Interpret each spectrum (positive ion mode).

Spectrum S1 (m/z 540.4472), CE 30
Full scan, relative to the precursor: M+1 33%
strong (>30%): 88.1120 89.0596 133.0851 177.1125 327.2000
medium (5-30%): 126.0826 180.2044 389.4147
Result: Composition C28H62NO8+; not identified further. Class: Organooxygen compounds. Estimated probability 0.98. Observed at 1173 s.
Peaks:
- 327.2000: C14H31O8+

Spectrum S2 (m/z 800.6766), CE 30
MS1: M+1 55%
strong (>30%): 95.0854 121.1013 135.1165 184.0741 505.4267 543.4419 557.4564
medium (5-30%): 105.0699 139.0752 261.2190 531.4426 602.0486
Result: Level 3: TG 47:5 | C50H86O6 | [M+NH4]+. Observed at 1172 s.
Peaks:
- 95.0854: C7H11+
- 105.0699: C8H9+
- 121.1013: C9H13+
- 135.1165: C10H15+
- 139.0752: C8H11O2+
- 557.4564: C36H61O4+

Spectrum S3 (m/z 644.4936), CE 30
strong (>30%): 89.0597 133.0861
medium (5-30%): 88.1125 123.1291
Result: Composition C32H70NO11+; not identified further. Class: Organooxygen compounds. Estimated probability 0.92. Observed at 1169 s.
Peaks:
- 89.0597: C4H9O2+
- 133.0861: C6H13O3+

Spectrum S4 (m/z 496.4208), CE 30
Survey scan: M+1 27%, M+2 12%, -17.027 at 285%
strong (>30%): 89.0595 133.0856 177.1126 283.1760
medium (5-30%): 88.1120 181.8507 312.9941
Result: Composition C26H58NO7+; not identified further. Estimated probability 0.92. Observed at 1173 s.

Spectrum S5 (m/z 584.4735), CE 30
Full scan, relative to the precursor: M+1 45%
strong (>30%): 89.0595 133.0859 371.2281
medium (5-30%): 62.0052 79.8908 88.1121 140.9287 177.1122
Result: Composition C30H66NO9+; not identified further. Class: Organooxygen compounds. Estimated probability 0.97. Observed at 1169 s.
Peaks:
- 89.0595: C4H9O2+
- 133.0859: C6H13O3+
- 177.1122: C8H17O4+

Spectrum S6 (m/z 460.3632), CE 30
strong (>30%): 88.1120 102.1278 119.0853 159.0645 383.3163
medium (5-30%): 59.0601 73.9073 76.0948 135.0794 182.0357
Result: Composition C25H50NO6+; not identified further. Estimated probability 0.96. Observed at 1171 s.
Peaks:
- 119.0853: C9H11+
- 135.0794: C9H11O+
- 159.0645: C7H11O4+

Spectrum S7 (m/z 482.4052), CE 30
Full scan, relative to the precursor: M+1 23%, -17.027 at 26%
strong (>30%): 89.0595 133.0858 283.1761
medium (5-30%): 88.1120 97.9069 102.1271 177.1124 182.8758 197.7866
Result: Composition C25H56NO7+; not identified further. Class: Organooxygen compounds. Estimated probability 0.98. Observed at 1174 s.

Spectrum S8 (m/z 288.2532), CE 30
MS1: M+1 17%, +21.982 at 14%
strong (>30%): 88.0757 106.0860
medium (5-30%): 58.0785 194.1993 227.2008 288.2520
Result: [M+H]+ of C16H33NO3: Lauryl diethanolamide, CCCCCCCCCCCC(=O)N(CCO)CCO, or an isomer much like it. Class: Fatty Acyls. Estimated probability 0.99. Observed at 1168 s.
Peaks:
- 88.0757: C4H10NO+
- 106.0860: C4H12NO2+
- 227.2008: C14H27O2+
- 288.2520: C16H34NO3+ precursor
Candidates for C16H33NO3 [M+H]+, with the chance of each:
- 0.16 Lauryl diethanolamide, CCCCCCCCCCCC(=O)N(CCO)CCO
- 0.84 not listed

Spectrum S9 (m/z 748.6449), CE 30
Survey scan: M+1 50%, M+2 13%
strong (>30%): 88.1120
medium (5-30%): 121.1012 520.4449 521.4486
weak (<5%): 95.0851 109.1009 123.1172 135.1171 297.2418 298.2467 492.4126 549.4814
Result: Composition C46H86NO6+; not identified further. Class: Glycerolipids. Estimated probability 0.99. Observed at 1174 s.
Peaks:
- 109.1009: C8H13+
- 121.1012: C9H13+
- 135.1171: C10H15+

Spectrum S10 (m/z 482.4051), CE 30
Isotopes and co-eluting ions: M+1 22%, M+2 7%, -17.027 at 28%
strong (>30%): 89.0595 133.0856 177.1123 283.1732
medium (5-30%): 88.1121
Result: Ion C25H56NO7+, likely [M+NH4]+ of C25H52O7; structure open. Class: Organooxygen compounds. Estimated probability 0.93. Observed at 1168 s.
Candidates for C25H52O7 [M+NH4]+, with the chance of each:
- 0.28 CCCCCCCCCCCCCOCCOCCOCCOCCOCCOCCO
- 0.06 CCCCCCCCCCCC(C)OCCOCCOCCOCCOCCOCCO (in silico)
- 0.66 not listed

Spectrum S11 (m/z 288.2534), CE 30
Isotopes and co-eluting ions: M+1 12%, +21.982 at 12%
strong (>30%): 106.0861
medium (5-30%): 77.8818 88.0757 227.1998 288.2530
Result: [M+H]+ of C16H33NO3: Lauryl diethanolamide, CCCCCCCCCCCC(=O)N(CCO)CCO, or an isomer much like it. Class: Fatty Acyls. Estimated probability 0.99. Observed at 1174 s.
Peaks:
- 88.0757: C4H10NO+
- 106.0861: C4H12NO2+
- 227.1998: C14H27O2+
- 288.2530: C16H34NO3+ precursor
Candidates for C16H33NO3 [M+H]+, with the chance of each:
- 0.16 Lauryl diethanolamide, CCCCCCCCCCCC(=O)N(CCO)CCO
- 0.84 not listed

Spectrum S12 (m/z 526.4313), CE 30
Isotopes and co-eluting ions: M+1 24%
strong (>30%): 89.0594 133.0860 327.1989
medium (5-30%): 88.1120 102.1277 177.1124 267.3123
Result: Composition C27H60NO8+; not identified further. Class: Organooxygen compounds. Estimated probability 0.99. Observed at 1171 s.

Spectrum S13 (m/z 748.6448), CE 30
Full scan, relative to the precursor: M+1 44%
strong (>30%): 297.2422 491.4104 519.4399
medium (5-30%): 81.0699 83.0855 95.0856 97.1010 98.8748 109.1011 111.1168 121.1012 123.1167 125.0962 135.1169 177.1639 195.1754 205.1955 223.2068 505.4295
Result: Lipid: TG 43:3 (C46H82O6, [M+NH4]+). Observed at 1171 s.
Peaks:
- 81.0699: C6H9+
- 83.0855: C6H11+
- 95.0856: C7H11+
- 97.1010: C7H13+
- 109.1011: C8H13+
- 111.1168: C8H15+
- 121.1012: C9H13+
- 123.1167: C9H15+
- 125.0962: C8H13O+
- 135.1169: C10H15+
- 177.1639: C13H21+
- 205.1955: C15H25+
- 297.2422: C18H33O3+
- 519.4399: C33H59O4+

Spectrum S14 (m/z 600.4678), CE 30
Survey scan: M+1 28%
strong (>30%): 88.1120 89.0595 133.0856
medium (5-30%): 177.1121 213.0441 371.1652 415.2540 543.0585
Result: Composition C30H66NO10+; not identified further. Class: Organooxygen compounds. Estimated probability 1.00. Observed at 1170 s.
Peaks:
- 89.0595: C4H9O2+
- 133.0856: C6H13O3+
- 177.1121: C8H17O4+
- 415.2540: C18H39O10+

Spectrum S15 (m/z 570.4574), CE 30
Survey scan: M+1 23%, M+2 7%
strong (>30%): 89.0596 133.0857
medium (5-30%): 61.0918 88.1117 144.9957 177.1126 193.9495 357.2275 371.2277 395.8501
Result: Composition C29H64NO9+; not identified further. Class: Organooxygen compounds. Estimated probability 0.97. Observed at 1173 s.
Peaks:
- 89.0596: C4H9O2+
- 133.0857: C6H13O3+
- 177.1126: C8H17O4+
- 371.2277: C16H35O9+

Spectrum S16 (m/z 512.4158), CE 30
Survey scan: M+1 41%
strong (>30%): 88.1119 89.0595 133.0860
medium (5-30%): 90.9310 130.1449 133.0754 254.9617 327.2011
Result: Composition C26H58NO8+; not identified further. Class: Organooxygen compounds. Estimated probability 0.99. Observed at 1170 s.
Peaks:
- 89.0595: C4H9O2+
- 133.0860: C6H13O3+
- 327.2011: C14H31O8+

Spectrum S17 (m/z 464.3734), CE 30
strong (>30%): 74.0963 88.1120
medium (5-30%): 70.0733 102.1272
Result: Composition C28H50NO4+; not identified further. Estimated probability 0.98. Observed at 1173 s.
Peaks:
- 74.0963: C4H12N+
- 88.1120: C5H14N+
- 102.1272: C6H16N+

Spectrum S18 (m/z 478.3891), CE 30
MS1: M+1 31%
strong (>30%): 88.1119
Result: Composition C29H52NO4+; not identified further. Class: Steroids and steroid derivatives. Estimated probability 0.92. Observed at 1173 s.
Peaks:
- 88.1119: C5H14N+

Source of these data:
Source: Caenorhabditis elegans
Acquired on: Thermo Orbitrap ID-X Tribrid
Study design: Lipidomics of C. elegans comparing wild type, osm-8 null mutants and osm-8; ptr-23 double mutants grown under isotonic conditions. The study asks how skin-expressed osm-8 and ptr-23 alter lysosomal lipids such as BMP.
Sample: method: positive mode lipidomics, C18; material: whole worms (day 1 adults); medium: NGM plates with OP50, 51 mM NaCl; time: day 1 adult; genotype: osm-8(dr170) mutant
Study: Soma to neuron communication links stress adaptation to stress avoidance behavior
